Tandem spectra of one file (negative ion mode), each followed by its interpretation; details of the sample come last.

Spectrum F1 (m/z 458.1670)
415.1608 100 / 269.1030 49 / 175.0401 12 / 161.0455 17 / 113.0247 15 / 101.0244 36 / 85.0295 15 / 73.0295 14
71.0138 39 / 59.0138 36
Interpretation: Tentative composition C20H28NO11-. Collision energy 27.5.
Peak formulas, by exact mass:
  59.0138 = C2H3O2-
  71.0138 = C3H3O2-
  73.0295 = C3H5O2-
  85.0295 = C4H5O2-
  101.0244 = C4H5O3-
  113.0247 = C5H5O3-
  161.0455 = C6H9O5-
  175.0401 = C10H7O3-
  269.1030 = C13H17O6-
  415.1608 = C19H27O10-

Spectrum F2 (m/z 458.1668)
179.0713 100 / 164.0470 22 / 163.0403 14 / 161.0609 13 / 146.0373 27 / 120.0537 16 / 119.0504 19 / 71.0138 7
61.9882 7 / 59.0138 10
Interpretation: Composition C20H28NO11-; not identified further. Collision energy 27.5.
Peak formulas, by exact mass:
  59.0138 = C2H3O2-
  71.0138 = C3H3O2-
  119.0504 = C8H7O-
  146.0373 = C9H6O2-•
  161.0609 = C10H9O2-
  163.0403 = C9H7O3-
  179.0713 = C10H11O3-

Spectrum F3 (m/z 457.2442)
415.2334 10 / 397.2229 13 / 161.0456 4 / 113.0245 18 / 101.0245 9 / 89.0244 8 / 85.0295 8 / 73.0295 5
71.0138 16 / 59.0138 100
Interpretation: Level 3: related to the [M+HCOO]- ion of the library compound, CC1=CC2C(CC1OC1OC(CO)C(O)C(O)C1O)C(C)CC(=O)C2C(C)C, with +CH2 (+14.0157 Da). Likely C22H36O7, observed as [M+HCOO]-. Likely change: one more CH2 (methylated form or homolog). Collision energy 27.5.
Peak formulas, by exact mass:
  59.0138 = C2H3O2-
  71.0138 = C3H3O2-
  73.0295 = C3H5O2-
  85.0295 = C4H5O2-
  89.0244 = C3H5O3-
  101.0245 = C4H5O3-
  113.0245 = C5H5O3-
  161.0456 = C6H9O5-
  397.2229 = C21H33O7-

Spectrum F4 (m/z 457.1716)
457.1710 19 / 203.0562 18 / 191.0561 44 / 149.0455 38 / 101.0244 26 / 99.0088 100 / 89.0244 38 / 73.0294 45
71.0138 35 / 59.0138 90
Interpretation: Level 3: related to the [M-H]- ion of Phenylethanol + Hex-Pen, OCC1(O)COC(OCC2OC(OCCc3ccccc3)C(O)C(O)C2O)C1O, with +C2H2O (+42.0106 Da). Likely C21H30O11, observed as [M-H]-. Probably an acetyl group added; the site is not known. The link is tentative. Collision energy 27.5.
Peak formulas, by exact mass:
  59.0138 = C2H3O2-
  71.0138 = C3H3O2-
  73.0294 = C3H5O2-
  89.0244 = C3H5O3-
  99.0088 = C4H3O3-
  101.0244 = C4H5O3-
  149.0455 = C5H9O5-
  191.0561 = C7H11O6-
  203.0562 = C8H11O6-
  457.1710 = precursor

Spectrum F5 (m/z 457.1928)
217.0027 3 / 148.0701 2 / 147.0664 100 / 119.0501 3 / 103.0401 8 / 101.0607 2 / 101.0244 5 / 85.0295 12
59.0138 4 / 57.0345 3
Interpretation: Tentative composition C18H33O13-. Collision energy 27.5.
Peak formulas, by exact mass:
  85.0295 = C4H5O2-
  101.0244 = C4H5O3-
  103.0401 = C4H7O3-
  147.0664 = C6H11O4-

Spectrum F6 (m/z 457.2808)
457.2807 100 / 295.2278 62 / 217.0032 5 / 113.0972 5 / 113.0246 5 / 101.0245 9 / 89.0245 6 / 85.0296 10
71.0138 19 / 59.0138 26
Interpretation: Composition C24H41O8-; not identified further. Likely class: Fatty Acyls. Collision energy 27.5.
Peak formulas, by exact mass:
  59.0138 = C2H3O2-
  71.0138 = C3H3O2-
  85.0296 = C4H5O2-
  89.0245 = C3H5O3-
  101.0245 = C4H5O3-
  113.0246 = C5H5O3-
  113.0972 = C7H13O-
  295.2278 = C18H31O3-
  457.2807 = precursor

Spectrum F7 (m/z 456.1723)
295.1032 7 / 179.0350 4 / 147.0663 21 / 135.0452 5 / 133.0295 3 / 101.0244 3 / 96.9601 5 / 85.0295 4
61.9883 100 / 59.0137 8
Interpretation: The ion is best explained as C17H30NO13-. Collision energy 27.5.
Peak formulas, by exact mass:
  59.0137 = C2H3O2-
  135.0452 = C8H7O2-
  147.0663 = C6H11O4-
  179.0350 = C9H7O4-
  295.1032 = C11H19O9-

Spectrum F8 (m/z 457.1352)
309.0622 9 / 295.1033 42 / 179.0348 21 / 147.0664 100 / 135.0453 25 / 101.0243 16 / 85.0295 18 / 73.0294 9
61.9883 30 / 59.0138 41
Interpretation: Composition C20H25O12-; not identified further. Collision energy 27.5.
Peak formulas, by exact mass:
  59.0138 = C2H3O2-
  73.0294 = C3H5O2-
  85.0295 = C4H5O2-
  101.0243 = C4H5O3-
  135.0453 = C8H7O2-
  147.0664 = C6H11O4-
  179.0348 = C9H7O4-
  295.1033 = C11H19O9-
  309.0622 = C14H13O8-

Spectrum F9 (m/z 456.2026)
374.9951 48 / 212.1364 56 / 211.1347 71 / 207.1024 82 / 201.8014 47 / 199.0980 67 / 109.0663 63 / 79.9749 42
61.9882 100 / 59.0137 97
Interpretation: Tentative composition C25H30NO7-. Collision energy 27.5.
Peak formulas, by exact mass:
  59.0137 = C2H3O2-
  109.0663 = C7H9O-
  199.0980 = C10H15O4-
  207.1024 = C12H15O3-
  211.1347 = C12H19O3-

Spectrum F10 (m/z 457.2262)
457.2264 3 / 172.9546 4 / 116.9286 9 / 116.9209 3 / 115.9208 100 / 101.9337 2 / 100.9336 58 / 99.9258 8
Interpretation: Unassigned. Collision energy 27.5.

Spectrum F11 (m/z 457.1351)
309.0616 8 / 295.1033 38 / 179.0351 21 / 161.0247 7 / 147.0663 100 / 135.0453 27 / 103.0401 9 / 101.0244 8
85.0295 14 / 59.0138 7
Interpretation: Likely formula C20H26O12 ([M-H]-, ion C20H25O12-). Collision energy 27.5.
Peak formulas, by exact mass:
  59.0138 = C2H3O2-
  85.0295 = C4H5O2-
  101.0244 = C4H5O3-
  103.0401 = C4H7O3-
  135.0453 = C8H7O2-
  147.0663 = C6H11O4-
  161.0247 = C9H5O3-
  179.0351 = C9H7O4-
  295.1033 = C11H19O9-
  309.0616 = C14H13O8-

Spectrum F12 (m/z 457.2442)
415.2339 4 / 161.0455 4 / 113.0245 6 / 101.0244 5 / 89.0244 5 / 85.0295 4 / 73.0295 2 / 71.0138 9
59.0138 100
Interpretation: Level 3: related to the [M+HCOO]- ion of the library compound, CC1=CC2C(CC1OC1OC(CO)C(O)C(O)C1O)C(C)CC(=O)C2C(C)C, with +CH2 (+14.0157 Da). Likely C22H36O7, observed as [M+HCOO]-. Reads as one more CH2 (methylated form or homolog). Collision energy 27.5.
Peak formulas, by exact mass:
  59.0138 = C2H3O2-
  71.0138 = C3H3O2-
  73.0295 = C3H5O2-
  85.0295 = C4H5O2-
  89.0244 = C3H5O3-
  101.0244 = C4H5O3-
  113.0245 = C5H5O3-
  161.0455 = C6H9O5-

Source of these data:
Species named by the depositors: Rostellularia procumbens
MS platform: Q Exactive
Dataset: Reference metabolome of Rostellularia procumbens, several tissues, redundant spectra removed
